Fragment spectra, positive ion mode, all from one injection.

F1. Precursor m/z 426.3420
50.9629 4
55.9138 4
57.0706 11 C4H9+
60.0260 4
60.0711 5
71.0861 31 C5H11+
80.9483 11
85.1016 10 C6H13+
89.0601 100 C4H9O2+
90.9770 17
96.9222 11
100.8831 5
101.0253 5
109.8848 7
128.9044 6
133.0858 37 C6H13O3+
139.0360 5
143.9926 6
167.8029 5
177.1118 13 C8H17O4+
194.1010 6
215.2001 5 C13H27O2+
220.8710 6
220.9341 5
283.1751 10 C12H27O7+
302.2276 5
409.3175 7
Assignment: Likely formula C21H44O7 ([M+NH4]+, ion C21H48NO7+). Estimated probability 0.97. It comes off at 5.0 min.
Candidates for C21H44O7 [M+NH4]+, with the chance of each: 0.50 CCCCCCCCCOCCOCCOCCOCCOCCOCCO | 0.50 something else

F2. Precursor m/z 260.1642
56.0502 6 C3H6N+
58.0658 9 C3H8N+
60.0815 1
72.0813 11 C4H10N+
74.0606 13 C3H8NO+
86.0968 4 C5H12N+
90.9770 3
98.0967 13 C6H12N+
99.1000 1
116.1071 32 C6H14NO+
117.1104 3
129.0698 1
132.1019 1
141.0695 1
145.0644 1
155.0853 5 C12H11+
156.0888 1
157.0646 8 C11H9O+
158.0679 1
165.0695 2 C13H9+
183.0801 17 C13H11O+
184.0834 3
218.1173 3 C13H16NO2+
260.1639 100 precursor
Assignment: Likely formula C16H21NO2 ([M+H]+, ion C16H22NO2+). Estimated probability 1.00. It comes off at 3.3 min.

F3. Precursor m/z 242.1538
53.9243 3
54.9571 3
58.0659 6 C3H8N+
59.9616 3
60.9342 3
62.8887 3
73.0654 3
80.9485 6
81.0705 4
90.9981 3
100.1124 6 C6H14N+
106.9510 8
107.9673 10
131.9741 8
148.1802 3
159.9692 8
167.0853 100 C13H11+
168.0887 13
177.9800 8
212.8617 4
Assignment: Ion formula C16H20NO+; adduct and structure open. Estimated probability 0.91. It comes off at 3.4 min.

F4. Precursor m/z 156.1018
67.0549 23 C5H7+
78.9976 3
93.0703 8 C7H9+
95.0859 26 C7H11+
96.0891 2
97.0079 9
106.9922 22
111.0806 10 C7H11O+
111.9685 3
125.0025 24
139.0752 100 C8H11O2+
140.0785 9
156.1017 18 precursor
Assignment: Ion formula C8H14NO2+; adduct and structure open. Estimated probability 0.98. It comes off at 2.1 min.

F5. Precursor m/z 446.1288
87.0445 100 C4H7O2+
88.0479 3
89.0603 5 C4H9O2+
102.8954 3
105.0549 45 C4H9O3+
133.0860 4
137.8164 3
149.0232 69 C8H5O3+
150.0266 6
150.9967 3
157.0219 3
161.0940 3
167.0336 36 C8H7O4+
173.1293 3
183.0802 4
219.8714 3
253.0712 4 C12H13O6+
312.8705 4
319.2455 3
327.9378 3
349.0863 3
Assignment: Likely formula C18H20O12 ([M+NH4]+, ion C18H24NO12+). Estimated probability 0.97. It comes off at 2.6 min.
Candidates for C18H20O12 [M+NH4]+, with the chance of each: 0.12 O=C(CCCOC(=O)c1ccccc1C(=O)O)OC1OC(C(=O)O)C(O)C(O)C1O (in silico) | 0.04 O=C(O)CCCOC(=O)c1ccccc1C(=O)OC1OC(C(=O)O)C(O)C(O)C1O (in silico) | 0.84 something else

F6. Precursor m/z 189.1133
56.0502 7 C3H6N+
66.0345 11 C4H4N+
67.0297 35 C3H3N2+
80.0500 16 C5H6N+
102.9546 8
107.0606 47 C6H7N2+
108.0557 15 C5H6N3+
110.0715 12 C5H8N3+
118.9493 34
119.9572 22
120.9490 9
120.9650 32
121.9727 62
122.0713 13 C6H8N3+
122.9645 7
123.9724 13
124.0869 12 C6H10N3+
136.9598 14
143.9808 8
147.0661 9 C7H7N4+
148.0867 67 C8H10N3+
148.9959 8
149.0820 100 C7H9N4+
150.0902 12
163.0977 12 C8H11N4+
165.9625 16
173.0821 14 C9H9N4+
189.1132 89 precursor
Assignment: Ion formula C10H13N4+; adduct and structure open. Another ion of the same compound would help confirm this. Estimated probability 0.98. It comes off at 8.2 min.

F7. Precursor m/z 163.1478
55.0549 6 C4H7+
57.0707 6 C4H9+
69.0705 2
79.0549 2
81.0704 8 C6H9+
89.0601 8
90.0012 2
93.0701 8 C7H9+
95.0859 8 C7H11+
97.1163 2
100.0246 2
105.0337 5
107.0857 75 C8H11+
108.0891 7
116.9663 2
118.0866 2
121.1012 8 C9H13+
124.0871 3
135.1167 7 C10H15+
139.9819 5
163.1479 100 precursor
Assignment: Ion formula C12H19+; adduct and structure open. Estimated probability 0.99. It comes off at 3.1 min.

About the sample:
Organism or sample type: Homo sapiens
Acquired on: Q Exactive
Material: blood plasma
Project: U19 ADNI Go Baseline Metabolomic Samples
